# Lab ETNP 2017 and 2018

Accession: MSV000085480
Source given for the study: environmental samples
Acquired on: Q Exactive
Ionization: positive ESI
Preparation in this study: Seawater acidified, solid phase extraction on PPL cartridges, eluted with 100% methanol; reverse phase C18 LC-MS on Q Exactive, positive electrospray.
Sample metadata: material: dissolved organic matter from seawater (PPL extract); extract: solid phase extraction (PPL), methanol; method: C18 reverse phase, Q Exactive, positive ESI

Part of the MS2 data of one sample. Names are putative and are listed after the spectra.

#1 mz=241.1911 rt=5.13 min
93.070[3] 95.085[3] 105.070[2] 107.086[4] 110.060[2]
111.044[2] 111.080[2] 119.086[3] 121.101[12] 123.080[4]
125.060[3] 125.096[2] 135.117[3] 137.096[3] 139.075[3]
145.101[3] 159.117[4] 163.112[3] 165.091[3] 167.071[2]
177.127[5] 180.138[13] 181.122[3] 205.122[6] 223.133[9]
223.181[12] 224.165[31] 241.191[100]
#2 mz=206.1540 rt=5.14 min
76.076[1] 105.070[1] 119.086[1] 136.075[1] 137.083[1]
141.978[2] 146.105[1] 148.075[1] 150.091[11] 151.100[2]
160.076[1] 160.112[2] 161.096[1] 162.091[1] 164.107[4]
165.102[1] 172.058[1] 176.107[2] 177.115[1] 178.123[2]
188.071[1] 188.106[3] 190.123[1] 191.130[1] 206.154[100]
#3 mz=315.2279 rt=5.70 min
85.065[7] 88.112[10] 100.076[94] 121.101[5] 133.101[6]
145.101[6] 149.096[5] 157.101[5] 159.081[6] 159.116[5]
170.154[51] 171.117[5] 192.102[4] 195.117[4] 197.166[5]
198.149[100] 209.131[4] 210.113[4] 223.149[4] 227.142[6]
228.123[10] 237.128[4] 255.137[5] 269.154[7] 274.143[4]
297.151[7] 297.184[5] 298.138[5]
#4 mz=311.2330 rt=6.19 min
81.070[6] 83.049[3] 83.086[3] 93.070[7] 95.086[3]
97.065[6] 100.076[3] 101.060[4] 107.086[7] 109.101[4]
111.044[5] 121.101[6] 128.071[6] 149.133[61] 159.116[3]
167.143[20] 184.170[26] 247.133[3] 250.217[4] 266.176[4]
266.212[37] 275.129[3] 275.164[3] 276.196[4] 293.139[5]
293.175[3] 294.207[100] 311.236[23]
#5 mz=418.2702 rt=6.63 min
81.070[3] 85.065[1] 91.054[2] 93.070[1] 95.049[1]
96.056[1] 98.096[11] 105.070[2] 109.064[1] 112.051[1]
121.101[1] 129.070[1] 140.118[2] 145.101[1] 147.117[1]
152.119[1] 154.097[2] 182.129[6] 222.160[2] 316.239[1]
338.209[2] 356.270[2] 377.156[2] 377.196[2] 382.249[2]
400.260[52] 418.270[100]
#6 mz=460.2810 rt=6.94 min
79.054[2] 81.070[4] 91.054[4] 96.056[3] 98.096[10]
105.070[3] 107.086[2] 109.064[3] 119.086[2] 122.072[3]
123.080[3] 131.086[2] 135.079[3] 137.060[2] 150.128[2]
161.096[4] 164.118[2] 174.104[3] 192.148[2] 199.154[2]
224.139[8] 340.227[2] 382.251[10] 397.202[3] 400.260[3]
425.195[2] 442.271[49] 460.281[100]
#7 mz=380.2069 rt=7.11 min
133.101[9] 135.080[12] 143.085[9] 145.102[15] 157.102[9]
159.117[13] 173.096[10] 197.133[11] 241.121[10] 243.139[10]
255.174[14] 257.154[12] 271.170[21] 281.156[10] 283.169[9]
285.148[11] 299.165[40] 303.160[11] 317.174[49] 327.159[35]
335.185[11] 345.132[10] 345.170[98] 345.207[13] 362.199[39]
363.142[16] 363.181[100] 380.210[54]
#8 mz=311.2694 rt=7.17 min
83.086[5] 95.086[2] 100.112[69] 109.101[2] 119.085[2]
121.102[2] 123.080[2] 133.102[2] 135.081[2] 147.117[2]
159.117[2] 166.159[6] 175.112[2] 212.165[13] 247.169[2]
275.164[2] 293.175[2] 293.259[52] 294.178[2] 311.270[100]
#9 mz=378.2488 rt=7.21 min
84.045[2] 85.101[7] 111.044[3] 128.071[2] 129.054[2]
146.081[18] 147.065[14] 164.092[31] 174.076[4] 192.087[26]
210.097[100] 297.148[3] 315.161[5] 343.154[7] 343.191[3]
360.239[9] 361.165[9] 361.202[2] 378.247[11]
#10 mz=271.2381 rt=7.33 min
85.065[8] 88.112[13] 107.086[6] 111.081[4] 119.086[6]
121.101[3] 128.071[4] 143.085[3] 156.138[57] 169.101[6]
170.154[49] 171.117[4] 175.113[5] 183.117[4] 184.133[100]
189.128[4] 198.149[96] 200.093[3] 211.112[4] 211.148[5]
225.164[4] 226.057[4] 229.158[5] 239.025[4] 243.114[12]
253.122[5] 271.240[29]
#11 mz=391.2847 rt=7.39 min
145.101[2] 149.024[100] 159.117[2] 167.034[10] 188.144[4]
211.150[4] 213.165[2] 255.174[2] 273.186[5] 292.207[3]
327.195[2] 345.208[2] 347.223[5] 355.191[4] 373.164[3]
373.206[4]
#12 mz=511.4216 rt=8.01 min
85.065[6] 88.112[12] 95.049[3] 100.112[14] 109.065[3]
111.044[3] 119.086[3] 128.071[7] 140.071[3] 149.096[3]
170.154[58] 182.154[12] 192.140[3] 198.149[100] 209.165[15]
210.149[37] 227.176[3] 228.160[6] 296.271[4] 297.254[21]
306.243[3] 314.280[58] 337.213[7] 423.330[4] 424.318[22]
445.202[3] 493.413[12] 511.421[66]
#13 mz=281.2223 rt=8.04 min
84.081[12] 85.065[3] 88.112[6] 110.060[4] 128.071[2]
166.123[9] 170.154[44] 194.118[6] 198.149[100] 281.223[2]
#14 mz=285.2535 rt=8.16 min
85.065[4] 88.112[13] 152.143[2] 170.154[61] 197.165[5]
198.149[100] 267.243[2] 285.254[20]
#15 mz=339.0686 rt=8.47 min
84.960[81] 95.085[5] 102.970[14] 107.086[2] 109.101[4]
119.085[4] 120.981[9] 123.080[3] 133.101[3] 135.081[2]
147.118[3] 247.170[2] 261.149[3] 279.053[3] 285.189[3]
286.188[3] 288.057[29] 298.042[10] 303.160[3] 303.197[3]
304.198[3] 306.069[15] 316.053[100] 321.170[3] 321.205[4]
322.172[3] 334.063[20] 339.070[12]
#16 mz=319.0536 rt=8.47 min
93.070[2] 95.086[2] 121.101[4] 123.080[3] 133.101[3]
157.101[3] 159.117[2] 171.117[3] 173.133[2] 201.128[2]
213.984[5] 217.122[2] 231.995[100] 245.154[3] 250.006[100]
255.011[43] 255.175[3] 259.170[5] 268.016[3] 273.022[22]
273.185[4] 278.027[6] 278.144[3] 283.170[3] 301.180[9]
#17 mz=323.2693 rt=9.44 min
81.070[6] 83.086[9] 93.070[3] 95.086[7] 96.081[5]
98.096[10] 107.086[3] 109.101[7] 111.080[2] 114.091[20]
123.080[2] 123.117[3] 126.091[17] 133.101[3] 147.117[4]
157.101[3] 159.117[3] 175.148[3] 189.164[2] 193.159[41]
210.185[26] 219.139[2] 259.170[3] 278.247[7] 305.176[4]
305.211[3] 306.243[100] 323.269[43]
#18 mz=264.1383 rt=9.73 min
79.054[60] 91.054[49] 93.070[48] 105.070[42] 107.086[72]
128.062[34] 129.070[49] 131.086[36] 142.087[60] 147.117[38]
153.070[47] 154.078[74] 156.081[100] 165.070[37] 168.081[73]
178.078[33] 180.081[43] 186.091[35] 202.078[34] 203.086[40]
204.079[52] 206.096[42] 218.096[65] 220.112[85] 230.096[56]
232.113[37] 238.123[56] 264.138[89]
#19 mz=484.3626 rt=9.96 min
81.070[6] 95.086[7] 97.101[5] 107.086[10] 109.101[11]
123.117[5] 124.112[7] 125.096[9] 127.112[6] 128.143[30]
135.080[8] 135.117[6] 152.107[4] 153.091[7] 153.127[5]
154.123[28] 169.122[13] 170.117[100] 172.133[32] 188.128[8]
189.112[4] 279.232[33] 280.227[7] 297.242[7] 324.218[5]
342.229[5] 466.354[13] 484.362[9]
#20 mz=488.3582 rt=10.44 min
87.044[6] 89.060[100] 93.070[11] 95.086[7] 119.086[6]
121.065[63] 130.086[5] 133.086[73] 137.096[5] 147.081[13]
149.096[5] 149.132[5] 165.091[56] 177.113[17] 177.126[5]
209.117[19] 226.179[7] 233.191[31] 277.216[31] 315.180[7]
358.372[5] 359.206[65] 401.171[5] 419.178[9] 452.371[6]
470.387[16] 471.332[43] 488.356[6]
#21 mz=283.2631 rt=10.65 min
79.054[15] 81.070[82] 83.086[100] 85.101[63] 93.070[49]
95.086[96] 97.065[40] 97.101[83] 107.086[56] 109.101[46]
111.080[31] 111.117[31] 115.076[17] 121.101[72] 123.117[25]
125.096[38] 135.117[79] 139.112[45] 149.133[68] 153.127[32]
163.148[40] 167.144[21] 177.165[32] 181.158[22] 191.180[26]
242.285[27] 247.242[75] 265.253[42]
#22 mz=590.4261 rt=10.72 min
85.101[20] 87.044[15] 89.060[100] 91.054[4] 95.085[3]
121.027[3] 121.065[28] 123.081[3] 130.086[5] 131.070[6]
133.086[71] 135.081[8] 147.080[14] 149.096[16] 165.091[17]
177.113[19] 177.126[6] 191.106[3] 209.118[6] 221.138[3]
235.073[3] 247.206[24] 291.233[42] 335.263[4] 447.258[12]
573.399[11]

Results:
1 (241.1911): Ion formula C13H25N2O2+; adduct and structure open. Estimated probability 0.93.
Assigned peaks: 241.191 C13H25N2O2+ precursor | 224.165 C13H22NO2+ loss of NH3 | 223.181 C13H23N2O+ loss of H2O | 181.122 C11H17O2+ loss of C2H8N2 | 180.138 C11H18NO+ loss of C2H7NO | 177.127 C12H17O+ loss of CH8N2O | 163.112 C11H15O+ loss of C2H10N2O | 159.117 C12H15+ loss of CH10N2O2 | 145.101 C11H13+ loss of C2H12N2O2 | 139.075 C8H11O2+ | 137.096 C9H13O+ | 135.117 C10H15+ | 125.096 C8H13O+ | 125.060 C7H9O2+ | 123.080 C8H11O+ | 121.101 C9H13+ | 119.086 C9H11+ | 111.080 C7H11O+ | 111.044 C6H7O2+ | 110.060 C6H8NO+ | 107.086 C8H11+ | 105.070 C8H9+ | 95.085 C7H11+ | 93.070 C7H9+
2 (206.1540): Ion formula C13H20NO+; adduct and structure open. Estimated probability 0.99.
Assigned peaks: 206.154 C13H20NO+ precursor | 191.130 C12H17NO+• | 190.123 C12H16NO+ loss of CH4 | 178.123 C11H16NO+ loss of C2H4 | 176.107 C11H14NO+ loss of C2H6 | 164.107 C10H14NO+ loss of C3H6 | 162.091 C10H12NO+ loss of C3H8 | 161.096 C11H13O+ loss of C2H7N | 160.112 C11H14N+ loss of C2H6O | 151.100 C9H13NO+• | 150.091 C9H12NO+ loss of C4H8 | 148.075 C9H10NO+ loss of C4H10 | 137.083 C8H11NO+• | 136.075 C8H10NO+ loss of C5H10 | 119.086 C9H11+ loss of C4H9NO | 105.070 C8H9+ | 76.076 C3H10NO+
3 (315.2279): Ion C16H31N2O4+, likely [M+H]+ of C16H30N2O4; structure open.
Chance of each structure for C16H30N2O4 [M+H]+: CCCCCNC(=O)CCCCC(=O)NCCCCC(=O)O (in silico) 0.11 | not listed 0.89
Assigned peaks: 228.123 C11H18NO4+ loss of C5H13N | 198.149 C11H20NO2+ | 197.166 C11H21N2O+ | 171.117 C13H15+ | 170.154 C10H20NO+ | 159.116 C12H15+ | 159.081 C11H11O+ | 157.101 C12H13+ | 149.096 C10H13O+ | 145.101 C11H13+ | 133.101 C10H13+ | 121.101 C9H13+ | 100.076 C5H10NO+ | 88.112 C5H14N+ | 85.065 C5H9O+
4 (311.2330): Best ion formula, uncertain: C17H31N2O3+.
Assigned peaks: 311.236 C17H31N2O3+ precursor | 294.207 C17H28NO3+ loss of NH3 | 276.196 C17H26NO2+ loss of H2O + NH3 | 266.212 C16H28NO2+ loss of CH3NO | 184.170 C11H22NO+ | 167.143 C11H19O+ | 149.133 C11H17+ | 128.071 C6H10NO2+ | 121.101 C9H13+ | 111.044 C6H7O2+ | 109.101 C8H13+ | 107.086 C8H11+ | 101.060 C5H9O2+ | 97.065 C6H9O+ | 93.070 C7H9+ | 81.070 C6H9+
5 (418.2702): Ion C23H36N3O4+, likely [M+H]+ of C23H35N3O4; structure open. Estimated probability 0.89.
Assigned peaks: 418.270 C23H36N3O4+ precursor | 400.260 C23H34N3O3+ loss of H2O | 182.129 C9H16N3O+ | 154.097 C7H12N3O+ | 140.118 C7H14N3+ | 98.096 C6H12N+ | 81.070 C6H9+
6 (460.2810): Ion C25H38N3O5+, likely [M+H]+ of C25H37N3O5; structure open.
Assigned peaks: 460.281 C25H38N3O5+ precursor | 442.271 C25H36N3O4+ loss of H2O | 400.260 C23H34N3O3+ loss of C2H4O2 | 340.227 C22H30NO2+ | 224.139 C11H18N3O2+ | 161.096 C11H13O+ | 150.128 C10H16N+ | 137.060 C8H9O2+ | 131.086 C10H11+ | 123.080 C8H11O+ | 122.072 C6H8N3+ | 119.086 C9H11+ | 109.064 C7H9O+ | 107.086 C8H11+ | 105.070 C8H9+ | 98.096 C6H12N+ | 96.056 C4H6N3+ | 91.054 C7H7+ | 81.070 C6H9+
7 (380.2069): Unknown.
8 (311.2694): Ion formula C18H35N2O2+; adduct and structure open.
Assigned peaks: 311.270 C18H35N2O2+ precursor | 293.259 C18H33N2O+ loss of H2O | 212.165 C12H22NO2+ loss of C6H13N | 166.159 C11H20N+ | 100.112 C6H14N+ | 83.086 C6H11+
9 (378.2488): Ion C18H36NO7+, likely [M+H]+ of C18H35NO7; structure open.
Assigned peaks: 378.247 C18H36NO7+ precursor | 360.239 C18H34NO6+ loss of H2O | 210.097 C7H16NO6+ | 192.087 C7H14NO5+ | 174.076 C7H12NO4+ | 164.092 C6H14NO4+ | 147.065 C6H11O4+ | 146.081 C6H12NO3+ | 85.101 C6H13+
10 (271.2381): Ion C15H31N2O2+, likely [M+H]+ of C15H30N2O2; structure open. Estimated probability 0.97.
Chance of each structure for C15H30N2O2 [M+H]+: CCCCCNC(=O)CCCCC(=O)NCCCC (in silico) 0.15 | not listed 0.85
Assigned peaks: 271.240 C15H31N2O2+ precursor | 198.149 C11H20NO2+ loss of C4H11N | 184.133 C10H18NO2+ loss of C5H13N | 170.154 C10H20NO+ | 156.138 C9H18NO+ | 119.086 C9H11+ | 107.086 C8H11+ | 88.112 C5H14N+ | 85.065 C5H9O+
11 (391.2847): Ion C24H39O4+, likely [M+H]+ of C24H38O4; structure open. Class: Benzene and substituted derivatives.
Assigned peaks: 347.223 C21H31O4+ loss of C3H8 | 167.034 C8H7O4+ | 149.024 C8H5O3+
12 (511.4216): Ion C28H55N4O4+, likely [M+H]+ of C28H54N4O4; structure open. Estimated probability 0.97.
Chance of each structure for C28H54N4O4 [M+H]+: CCCCCNC(=O)CCCCC(=O)NCCCCCCNC(=O)CCCCC(=O)NCCCCC (in silico) 0.17 | not listed 0.83
Assigned peaks: 511.421 C28H55N4O4+ precursor | 493.413 C28H53N4O3+ loss of H2O | 424.318 C23H42N3O4+ loss of C5H13N | 314.280 C17H36N3O2+ | 297.254 C17H33N2O2+ | 228.160 C12H22NO3+ | 210.149 C12H20NO2+ | 209.165 C12H21N2O+ | 198.149 C11H20NO2+ | 182.154 C11H20NO+ | 170.154 C10H20NO+ | 128.071 C6H10NO2+ | 100.112 C6H14N+ | 88.112 C5H14N+ | 85.065 C5H9O+
13 (281.2223): Ion formula C16H29N2O2+; adduct and structure open.
Assigned peaks: 281.223 C16H29N2O2+ precursor | 198.149 C11H20NO2+ loss of C5H9N | 194.118 C11H16NO2+ loss of C5H13N | 170.154 C10H20NO+ | 166.123 C10H16NO+ | 110.060 C6H8NO+ | 88.112 C5H14N+ | 84.081 C5H10N+
14 (285.2535): Ion formula C16H33N2O2+; adduct and structure open. Class: Fatty Acyls.
Assigned peaks: 285.254 C16H33N2O2+ precursor | 198.149 C11H20NO2+ loss of C5H13N | 197.165 C11H21N2O+ loss of C5H12O | 170.154 C10H20NO+ | 88.112 C5H14N+
15 (339.0686): Unknown.
16 (319.0536): Unknown.
17 (323.2693): Ion formula C19H35N2O2+; adduct and structure open. Estimated probability 0.96.
Assigned peaks: 323.269 C19H35N2O2+ precursor | 306.243 C19H32NO2+ loss of NH3 | 278.247 C18H32NO+ loss of CH3NO | 210.185 C13H24NO+ | 193.159 C13H21O+ | 126.091 C7H12NO+ | 114.091 C6H12NO+ | 109.101 C8H13+ | 98.096 C6H12N+ | 96.081 C6H10N+ | 95.086 C7H11+ | 83.086 C6H11+ | 81.070 C6H9+
18 (264.1383): Precursor ion composition C18H18NO+; no structure assigned.
Assigned peaks: 264.138 C18H18NO+ precursor | 238.123 C16H16NO+ loss of C2H2 | 232.113 C17H14N+ loss of CH4O | 230.096 C17H12N+ loss of CH6O | 220.112 C16H14N+ loss of C2H4O | 218.096 C16H12N+ loss of C2H6O | 206.096 C15H12N+ loss of C3H6O | 203.086 C16H11+ loss of C2H7NO | 202.078 C16H10+• | 186.091 C12H12NO+ loss of C6H6 | 180.081 C13H10N+ loss of C5H8O | 178.078 C14H10+• | 168.081 C12H10N+ loss of C6H8O | 165.070 C13H9+ loss of C5H9NO | 156.081 C11H10N+ | 154.078 C12H10+• | 153.070 C12H9+ | 131.086 C10H11+ | 129.070 C10H9+ | 128.062 C10H8+• | 107.086 C8H11+ | 105.070 C8H9+ | 93.070 C7H9+ | 91.054 C7H7+ | 79.054 C6H7+
19 (484.3626): Ion C27H50NO6+, likely [M+H]+ of C27H49NO6; structure open.
Assigned peaks: 484.362 C27H50NO6+ precursor | 466.354 C27H48NO5+ loss of H2O | 324.218 C18H30NO4+ | 297.242 C18H33O3+ | 280.227 C17H30NO2+ | 279.232 C18H31O2+ | 189.112 C9H17O4+ | 188.128 C9H18NO3+ | 172.133 C9H18NO2+ | 170.117 C9H16NO2+ | 169.122 C10H17O2+ | 154.123 C9H16NO+ | 153.127 C10H17O+ | 153.091 C9H13O2+ | 152.107 C9H14NO+ | 135.117 C10H15+ | 135.080 C9H11O+ | 128.143 C8H18N+ | 127.112 C8H15O+ | 125.096 C8H13O+ | 124.112 C8H14N+ | 123.117 C9H15+ | 109.101 C8H13+ | 107.086 C8H11+ | 97.101 C7H13+ | 95.086 C7H11+ | 81.070 C6H9+
20 (488.3582): Ion formula C26H50NO7+; adduct and structure open. Class: Benzene and substituted derivatives. Estimated probability 1.00.
Assigned peaks: 488.356 C26H50NO7+ precursor | 471.332 C26H47O7+ loss of NH3 | 359.206 C18H31O7+ | 315.180 C16H27O6+ | 233.191 C16H25O+ | 226.179 C13H24NO2+ | 209.117 C12H17O3+ | 165.091 C10H13O2+ | 149.132 C11H17+ | 149.096 C10H13O+ | 147.081 C10H11O+ | 137.096 C9H13O+ | 121.065 C8H9O+ | 119.086 C9H11+ | 95.086 C7H11+ | 93.070 C7H9+ | 87.044 C4H7O2+
21 (283.2631): [M+H]+ of C18H34O2. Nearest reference: FA 18:1; the fit is partial. The chain is known only by its carbons and double bonds. Compound class: fatty acid.
Assigned peaks: 265.253 C18H33O+ loss of H2O | 247.242 C18H31+ loss of 2 H2O | 167.144 C11H19O+ | 149.133 C11H17+ | 139.112 C9H15O+ | 135.117 C10H15+ | 125.096 C8H13O+ | 123.117 C9H15+ | 121.101 C9H13+ | 111.117 C8H15+ | 111.080 C7H11O+ | 109.101 C8H13+ | 107.086 C8H11+ | 97.101 C7H13+ | 97.065 C6H9O+ | 95.086 C7H11+ | 93.070 C7H9+ | 85.101 C6H13+ | 83.086 C6H11+ | 81.070 C6H9+ | 79.054 C6H7+
22 (590.4261): Ion formula C31H60NO9+; adduct and structure open. Class: Phenol ethers.
Assigned peaks: 573.399 C31H57O9+ loss of NH3 | 447.258 C22H39O9+ | 291.233 C19H31O2+ | 247.206 C17H27O+ | 209.118 C12H17O3+ | 165.091 C10H13O2+ | 149.096 C10H13O+ | 147.080 C10H11O+ | 135.081 C9H11O+ | 131.070 C6H11O3+ | 121.065 C8H9O+ | 91.054 C7H7+ | 87.044 C4H7O2+ | 85.101 C6H13+
